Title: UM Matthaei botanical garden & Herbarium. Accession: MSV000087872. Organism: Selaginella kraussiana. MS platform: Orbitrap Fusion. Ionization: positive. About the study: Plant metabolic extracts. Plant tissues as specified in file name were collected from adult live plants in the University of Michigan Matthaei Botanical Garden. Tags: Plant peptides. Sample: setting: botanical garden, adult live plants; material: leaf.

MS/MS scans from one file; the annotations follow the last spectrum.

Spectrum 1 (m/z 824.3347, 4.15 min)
strong: 177.055 [C10H9O3+] | medium: 85.029 [C4H5O2+], 121.065 [C8H9O+], 152.107 [C9H14NO+], 340.175 [C17H26NO6+] | weak: 71.050 [C4H7O+], 122.110, 129.055 [C6H9O3+], 160.205, 165.092, 189.242, 241.970, 339.111, 350.057 [C8H16NO14+], 405.771, 410.178 [C27H24NO3+], 416.511
Spectrum 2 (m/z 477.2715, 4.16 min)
strong: 86.097 [C5H12N+], 336.192 [C17H26N3O4+], 364.187 [C18H26N3O5+] | medium: 191.118 [C11H15N2O+], 206.081 [C11H12NO3+], 223.108 [C11H15N2O3+], 319.166 [C17H23N2O4+], 347.159 [C18H23N2O5+], 449.275 [C23H37N4O5+ loss of CO], 460.244 [C24H34N3O6+ loss of NH3], 477.270 [precursor] | weak: 155.118, 199.181 [C11H23N2O+], 290.186 [C16H24N3O2+], 291.170 [C16H23N2O3+], 304.202 [C17H26N3O2+], 318.181 [C17H24N3O3+], 432.250 [C23H34N3O5+ loss of CH3NO], 441.252 [C24H33N4O4+ loss of 2 H2O], 459.261 [C24H35N4O5+ loss of H2O]
Spectrum 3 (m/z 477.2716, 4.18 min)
strong: 86.097 [C5H12N+], 336.191 [C17H26N3O4+], 364.186 [C18H26N3O5+] | medium: 206.081 [C11H12NO3+], 223.108 [C11H15N2O3+], 319.166 [C17H23N2O4+], 449.276 [C23H37N4O5+ loss of CO], 477.272 [precursor] | weak: 155.118, 191.118 [C11H15N2O+], 199.181, 290.186 [C16H24N3O2+], 318.182 [C17H24N3O3+], 347.161 [C18H23N2O5+], 432.248 [C23H34N3O5+ loss of CH3NO], 459.257, 460.245 [C24H34N3O6+ loss of NH3]
Spectrum 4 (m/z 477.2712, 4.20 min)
strong: 86.097 [C5H12N+], 336.191 [C17H26N3O4+], 364.186 [C18H26N3O5+] | medium: 206.081 [C11H12NO3+], 223.108 [C11H15N2O3+], 319.165 [C17H23N2O4+], 449.276 [C23H37N4O5+ loss of CO], 477.271 [precursor] | weak: 154.159, 199.180 [C11H23N2O+], 290.186 [C16H24N3O2+], 291.171 [C16H23N2O3+], 318.181 [C17H24N3O3+], 347.161 [C18H23N2O5+], 432.250 [C23H34N3O5+ loss of CH3NO], 459.261 [C24H35N4O5+ loss of H2O], 460.246 [C24H34N3O6+ loss of NH3]
Spectrum 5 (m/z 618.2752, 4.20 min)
strong: 209.081 [C11H13O4+], 211.096 [C11H15O4+] | medium: 181.086 [C10H13O3+], 193.086 [C11H13O3+] | weak: 177.054 [C10H9O3+], 195.104
Spectrum 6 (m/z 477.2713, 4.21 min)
strong: 86.097 [C5H12N+], 336.192 [C17H26N3O4+], 364.186 [C18H26N3O5+] | medium: 206.081 [C11H12NO3+], 223.108 [C11H15N2O3+], 319.165 [C17H23N2O4+], 449.276 [C23H37N4O5+ loss of CO], 477.271 [precursor] | weak: 199.181, 290.187 [C16H24N3O2+], 291.170, 318.181 [C17H24N3O3+], 347.159 [C18H23N2O5+], 432.248 [C23H34N3O5+ loss of CH3NO], 459.262 [C24H35N4O5+ loss of H2O], 460.244 [C24H34N3O6+ loss of NH3]
Spectrum 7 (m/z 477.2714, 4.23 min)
strong: 86.097 [C5H12N+], 336.191 [C17H26N3O4+], 364.186 [C18H26N3O5+] | medium: 206.081 [C11H12NO3+], 223.108 [C11H15N2O3+], 319.165 [C17H23N2O4+], 449.276 [C23H37N4O5+ loss of CO], 477.271 [precursor] | weak: 199.180, 290.186 [C16H24N3O2+], 291.170, 318.182 [C17H24N3O3+], 347.160 [C18H23N2O5+], 432.249 [C23H34N3O5+ loss of CH3NO], 459.259 [C24H35N4O5+ loss of H2O], 460.243 [C24H34N3O6+ loss of NH3]
Spectrum 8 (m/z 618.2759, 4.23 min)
strong: 209.081 [C11H13O4+], 211.096 [C11H15O4+] | medium: 193.086 [C11H13O3+] | weak: 167.071, 177.055 [C10H9O3+], 181.086 [C10H13O3+], 195.101
Spectrum 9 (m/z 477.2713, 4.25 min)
strong: 86.097 [C5H12N+], 336.191 [C17H26N3O4+], 364.187 [C18H26N3O5+] | medium: 206.081 [C11H12NO3+], 223.108 [C11H15N2O3+], 319.165 [C17H23N2O4+], 449.276 [C23H37N4O5+ loss of CO], 460.243 [C24H34N3O6+ loss of NH3], 477.274 [precursor] | weak: 155.118, 199.181, 290.185, 291.172 [C16H23N2O3+], 318.180 [C17H24N3O3+], 347.160 [C18H23N2O5+], 431.266, 432.247, 459.257
Spectrum 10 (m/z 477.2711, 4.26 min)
strong: 86.097 [C5H12N+], 336.191 [C17H26N3O4+], 364.186 [C18H26N3O5+], 449.276 [C23H37N4O5+ loss of CO] | medium: 206.081 [C11H12NO3+], 223.108 [C11H15N2O3+], 319.166 [C17H23N2O4+], 460.242 [C24H34N3O6+ loss of NH3], 477.277 [precursor] | weak: 154.160, 191.118, 199.181, 290.188, 291.172 [C16H23N2O3+], 318.184, 347.159, 432.250 [C23H34N3O5+ loss of CH3NO], 459.258 [C24H35N4O5+ loss of H2O]
Spectrum 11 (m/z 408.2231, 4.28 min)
strong: 133.101 [C10H13+], 143.070 [C7H11O3+], 193.122 [C12H17O2+] | medium: 95.086 [C7H11+], 105.070 [C8H9+], 125.060 [C7H9O2+], 147.117 [C11H15+], 211.133 [C12H19O3+] | weak: 93.070 [C7H9+], 107.086 [C8H11+], 119.086 [C9H11+], 123.116, 151.112, 175.112 [C12H15O+]
Spectrum 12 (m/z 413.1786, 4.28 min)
strong: 413.178 [precursor] | medium: 203.052 [C6H12NaO6+], 251.126 [C12H20NaO4+] | weak: 156.031, 185.042 [C6H10NaO5+], 208.991 [C3H6NaO9+], 233.114 [C12H18NaO3+], 243.943, 251.165 [C15H23O3+], 329.103, 395.169 [C18H28NaO8+ loss of H2O]
Spectrum 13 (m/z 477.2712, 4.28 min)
strong: 86.097 [C5H12N+], 336.192 [C17H26N3O4+], 364.186 [C18H26N3O5+] | medium: 191.117 [C11H15N2O+], 206.082 [C11H12NO3+], 223.107 [C11H15N2O3+], 304.201 [C17H26N3O2+], 319.166 [C17H23N2O4+], 441.247, 449.275 [C23H37N4O5+ loss of CO], 460.244 [C24H34N3O6+ loss of NH3], 477.273 [precursor] | weak: 199.181 [C11H23N2O+], 283.145 [C17H19N2O2+], 290.186 [C16H24N3O2+], 291.171 [C16H23N2O3+], 300.171 [C17H22N3O2+], 318.180, 330.179, 347.161 [C18H23N2O5+], 432.251 [C23H34N3O5+ loss of CH3NO], 459.259 [C24H35N4O5+ loss of H2O]
Spectrum 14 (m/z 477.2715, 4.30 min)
strong: 191.118 [C11H15N2O+], 304.202 [C17H26N3O2+], 336.192 [C17H26N3O4+], 441.250 [C24H33N4O4+ loss of 2 H2O] | medium: 86.097 [C5H12N+], 223.108 [C11H15N2O3+], 300.170 [C17H22N3O2+], 319.165 [C17H23N2O4+], 330.181 [C18H24N3O3+], 332.197 [C18H26N3O3+], 348.192 [C18H26N3O4+], 364.187 [C18H26N3O5+], 449.275 [C23H37N4O5+ loss of CO], 459.261 [C24H35N4O5+ loss of H2O] | weak: 174.092 [C11H12NO+], 206.082 [C11H12NO3+], 283.143 [C17H19N2O2+], 285.160 [C17H21N2O2+], 302.185 [C17H24N3O2+], 389.218 [C20H29N4O4+ loss of C4H8O2], 396.230 [C23H30N3O3+ loss of CH7NO3], 442.235 [C24H32N3O5+ loss of H2O + NH3]
Spectrum 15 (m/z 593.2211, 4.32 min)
strong: 593.220 [precursor] | medium: 234.086 [C11H15NaO4+•], 431.167 [C21H28NaO8+] | weak: 55.934, 60.014, 175.037 [C8H8NaO3+], 181.150, 208.785, 219.063 [C10H12NaO4+], 342.105, 351.105 [C15H20NaO8+], 363.103, 365.122, 381.116 [C16H22NaO9+], 396.138 [C17H25NaO9+•], 425.056, 563.211 [C26H36NaO12+ loss of CH2O]
Spectrum 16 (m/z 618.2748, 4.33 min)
strong: 209.081 [C11H13O4+], 211.097 [C11H15O4+] | medium: 181.086 [C10H13O3+], 193.086 [C11H13O3+] | weak: 58.039, 93.035, 177.054 [C10H9O3+], 373.051, 596.828
Spectrum 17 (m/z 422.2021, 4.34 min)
strong: 161.096 [C11H13O+], 165.091 [C10H13O2+], 207.102 [C12H15O3+], 225.112 [C12H17O4+] | medium: 137.096 [C9H13O+], 189.091 [C12H13O2+] | weak: 85.029 [C4H5O2+], 107.050 [C7H7O+], 143.086, 147.081 [C10H11O+], 179.106 [C11H15O2+], 197.117
Spectrum 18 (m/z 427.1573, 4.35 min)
strong: 427.157 [precursor] | medium: 203.053 [C6H12NaO6+], 265.105 [C12H18NaO5+] | weak: 138.881, 143.032 [C4H8NaO4+], 185.042 [C6H10NaO5+], 198.027
Spectrum 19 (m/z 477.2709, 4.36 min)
strong: 86.097 [C5H12N+], 223.108 [C11H15N2O3+], 336.192 [C17H26N3O4+], 364.186 [C18H26N3O5+], 449.276 [C23H37N4O5+ loss of CO] | medium: 206.081 [C11H12NO3+], 319.165 [C17H23N2O4+], 477.272 [precursor] | weak: 155.118, 177.102 [C10H13N2O+], 199.180, 227.175 [C12H23N2O2+], 290.187 [C16H24N3O2+], 291.170 [C16H23N2O3+], 318.180 [C17H24N3O3+], 347.160 [C18H23N2O5+], 432.249 [C23H34N3O5+ loss of CH3NO], 459.260 [C24H35N4O5+ loss of H2O], 460.243 [C24H34N3O6+ loss of NH3]
Spectrum 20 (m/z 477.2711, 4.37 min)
strong: 86.097 [C5H12N+], 336.191 [C17H26N3O4+], 364.186 [C18H26N3O5+] | medium: 206.081 [C11H12NO3+], 223.108 [C11H15N2O3+], 319.165 [C17H23N2O4+], 449.276 [C23H37N4O5+ loss of CO], 460.243 [C24H34N3O6+ loss of NH3], 477.271 [precursor] | weak: 154.159, 199.181 [C11H23N2O+], 227.175, 290.186 [C16H24N3O2+], 291.170 [C16H23N2O3+], 318.181 [C17H24N3O3+], 347.160 [C18H23N2O5+], 432.249 [C23H34N3O5+ loss of CH3NO], 459.261 [C24H35N4O5+ loss of H2O]
Spectrum 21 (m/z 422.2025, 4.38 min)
strong: 161.096 [C11H13O+], 165.091 [C10H13O2+], 207.102 [C12H15O3+], 225.112 [C12H17O4+] | medium: 137.096 [C9H13O+], 189.092 [C12H13O2+] | weak: 107.049, 133.101, 145.049, 147.080 [C10H11O+], 179.107 [C11H15O2+], 197.118 [C11H17O3+]
Spectrum 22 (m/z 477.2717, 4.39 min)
strong: 86.097 [C5H12N+], 336.192 [C17H26N3O4+], 364.186 [C18H26N3O5+] | medium: 206.081 [C11H12NO3+], 223.108 [C11H15N2O3+], 319.165 [C17H23N2O4+], 449.275 [C23H37N4O5+ loss of CO], 460.244 [C24H34N3O6+ loss of NH3], 477.271 [precursor] | weak: 199.180 [C11H23N2O+], 290.186 [C16H24N3O2+], 291.170 [C16H23N2O3+], 318.181 [C17H24N3O3+], 347.160 [C18H23N2O5+], 432.249 [C23H34N3O5+ loss of CH3NO], 459.260 [C24H35N4O5+ loss of H2O]
Spectrum 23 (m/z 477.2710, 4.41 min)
strong: 86.097 [C5H12N+], 223.108 [C11H15N2O3+], 336.192 [C17H26N3O4+], 364.186 [C18H26N3O5+] | medium: 206.081 [C11H12NO3+], 319.165 [C17H23N2O4+], 449.276 [C23H37N4O5+ loss of CO], 477.271 [precursor] | weak: 154.159, 199.180 [C11H23N2O+], 290.187, 291.171 [C16H23N2O3+], 318.181 [C17H24N3O3+], 347.162 [C18H23N2O5+], 431.267, 432.250 [C23H34N3O5+ loss of CH3NO], 459.260 [C24H35N4O5+ loss of H2O], 460.243 [C24H34N3O6+ loss of NH3]
Spectrum 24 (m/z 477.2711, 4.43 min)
strong: 86.097 [C5H12N+], 206.081 [C11H12NO3+], 223.108 [C11H15N2O3+], 319.165 [C17H23N2O4+], 336.192 [C17H26N3O4+], 364.187 [C18H26N3O5+], 449.276 [C23H37N4O5+ loss of CO], 477.271 [precursor] | medium: 199.180 [C11H23N2O+], 227.176 [C12H23N2O2+], 291.170 [C16H23N2O3+], 347.160 [C18H23N2O5+], 431.267 [C23H35N4O4+ loss of CH2O2], 432.250 [C23H34N3O5+ loss of CH3NO], 460.244 [C24H34N3O6+ loss of NH3] | weak: 160.076 [C10H10NO+], 177.102 [C10H13N2O+], 189.054 [C11H9O3+], 290.187 [C16H24N3O2+], 301.154 [C17H21N2O3+], 346.175 [C18H24N3O4+], 459.260 [C24H35N4O5+ loss of H2O]
Spectrum 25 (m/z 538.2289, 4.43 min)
strong: 137.060 [C8H9O2+], 175.075 [C11H11O2+], 311.127 [C19H19O4+], 323.126 | medium: 161.060 [C10H9O2+], 193.087 [C11H13O3+], 279.102 [C18H15O3+], 329.139 [C19H21O5+], 341.138 [C20H21O5+] | weak: 85.029 [C4H5O2+], 187.076 [C12H11O2+], 201.206, 383.671, 397.184

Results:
1 (824.3347): Ion formula C39H54NO18+; adduct and structure open.
2 (477.2715): Ion C24H37N4O6+, likely [M+H]+ of C24H36N4O6; structure open.
3 (477.2716): Ion C24H37N4O6+, likely [M+H]+ of C24H36N4O6; structure open.
4 (477.2712): Ion C24H37N4O6+, likely [M+H]+ of C24H36N4O6; structure open. Class: Carboxylic acids and derivatives.
5 (618.2752): Ion C28H44NO14+, likely [M+NH4]+ of C28H40O14; structure open. Class: Lignan glycosides.
Structure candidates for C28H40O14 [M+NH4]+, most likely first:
  6% COc1cc(C(OC2OC(CO)C(O)C(O)C2O)C(CO)Oc2c(OC)cc(CCCO)cc2OC)cc(OC)c1O (in silico)
  4% COc1cc(CCCO)cc(OC)c1OC(CO)C(O)c1cc(OC)c(OC2OC(CO)C(O)C(O)C2O)c(OC)c1 (in silico)
  3% COc1cc(C(O)C(COC2OC(CO)C(O)C(O)C2O)Oc2c(OC)cc(CCCO)cc2OC)cc(OC)c1O (in silico)
  87% something else
6 (477.2713): Ion C24H37N4O6+, likely [M+H]+ of C24H36N4O6; structure open. Class: Carboxylic acids and derivatives.
7 (477.2714): Ion C24H37N4O6+, likely [M+H]+ of C24H36N4O6; structure open.
8 (618.2759): Ion C28H44NO14+, likely [M+NH4]+ of C28H40O14; structure open.
Structure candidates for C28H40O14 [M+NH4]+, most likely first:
  6% COc1cc(C(OC2OC(CO)C(O)C(O)C2O)C(CO)Oc2c(OC)cc(CCCO)cc2OC)cc(OC)c1O (in silico)
  4% COc1cc(CCCO)cc(OC)c1OC(CO)C(O)c1cc(OC)c(OC2OC(CO)C(O)C(O)C2O)c(OC)c1 (in silico)
  3% COc1cc(C(O)C(COC2OC(CO)C(O)C(O)C2O)Oc2c(OC)cc(CCCO)cc2OC)cc(OC)c1O (in silico)
  87% something else
9 (477.2713): Ion C24H37N4O6+, likely [M+H]+ of C24H36N4O6; structure open.
10 (477.2711): Ion C24H37N4O6+, likely [M+H]+ of C24H36N4O6; structure open.
11 (408.2231): Ion C18H34NO9+, likely [M+NH4]+ of C18H30O9; structure open.
12 (413.1786): Ion C18H30NaO9+, likely [M+Na]+ of C18H30O9; structure open.
13 (477.2712): Ion C24H37N4O6+, likely [M+H]+ of C24H36N4O6; structure open.
14 (477.2715): Ion C24H37N4O6+, likely [M+H]+ of C24H36N4O6; structure open.
15 (593.2211): Ion C27H38NaO13+, likely [M+Na]+ of C27H38O13; structure open. Class: Lignan glycosides.
Structure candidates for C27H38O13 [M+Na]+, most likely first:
  43% COc1cc(C(O)C(CO)Oc2c(OC)cc(CCCO)cc2OC)ccc1OC1OC(CO)C(O)C(O)C1O
  57% something else
16 (618.2748): Ion C28H44NO14+, likely [M+NH4]+ of C28H40O14; structure open.
Structure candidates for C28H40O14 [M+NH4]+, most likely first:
  6% COc1cc(C(OC2OC(CO)C(O)C(O)C2O)C(CO)Oc2c(OC)cc(CCCO)cc2OC)cc(OC)c1O (in silico)
  4% COc1cc(CCCO)cc(OC)c1OC(CO)C(O)c1cc(OC)c(OC2OC(CO)C(O)C(O)C2O)c(OC)c1 (in silico)
  3% COc1cc(C(O)C(COC2OC(CO)C(O)C(O)C2O)Oc2c(OC)cc(CCCO)cc2OC)cc(OC)c1O (in silico)
  87% something else
17 (422.2021): Ion C18H32NO10+, likely [M+NH4]+ of C18H28O10; structure open.
Structure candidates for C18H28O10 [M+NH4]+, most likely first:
  6% CC(=CC=CCC(C)C(O)CC(=O)O)C(=O)OC1OC(CO)C(O)C(O)C1O
  4% CC(=CC=CCC(C)C(CC(=O)O)OC1OC(CO)C(O)C(O)C1O)C(=O)O
  90% something else
18 (427.1573): Ion C18H28NaO10+, likely [M+Na]+ of C18H28O10; structure open.
Structure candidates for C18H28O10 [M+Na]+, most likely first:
  10% CC(=CC=CCC(C)C(CC(=O)O)OC1OC(CO)C(O)C(O)C1O)C(=O)O
  4% COc1cc(C(O)C(C)OC2OC(CO)C(O)C(O)C2O)cc(OC)c1OC
  86% something else
19 (477.2709): Ion C24H37N4O6+, likely [M+H]+ of C24H36N4O6; structure open. Class: Carboxylic acids and derivatives.
20 (477.2711): Ion C24H37N4O6+, likely [M+H]+ of C24H36N4O6; structure open.
21 (422.2025): Ion C18H32NO10+, likely [M+NH4]+ of C18H28O10; structure open.
Structure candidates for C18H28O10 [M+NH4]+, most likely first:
  6% CC(=CC=CCC(C)C(O)CC(=O)O)C(=O)OC1OC(CO)C(O)C(O)C1O
  4% CC(=CC=CCC(C)C(CC(=O)O)OC1OC(CO)C(O)C(O)C1O)C(=O)O
  90% something else
22 (477.2717): Ion C24H37N4O6+, likely [M+H]+ of C24H36N4O6; structure open. Class: Carboxylic acids and derivatives.
23 (477.2710): Ion C24H37N4O6+, likely [M+H]+ of C24H36N4O6; structure open.
24 (477.2711): Ion C24H37N4O6+, likely [M+H]+ of C24H36N4O6; structure open.
25 (538.2289): [M+NH4]+ of C26H32O11. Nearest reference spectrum Dehydrodiconiferyl alcohol 4-O-beta-D-glucopyranoside, COc1cc(C2Oc3c(OC)cc(C=CCO)cc3C2CO)ccc1OC1OC(CO)C(O)C(O)C1O; the fit is partial, so an isomer is as likely.
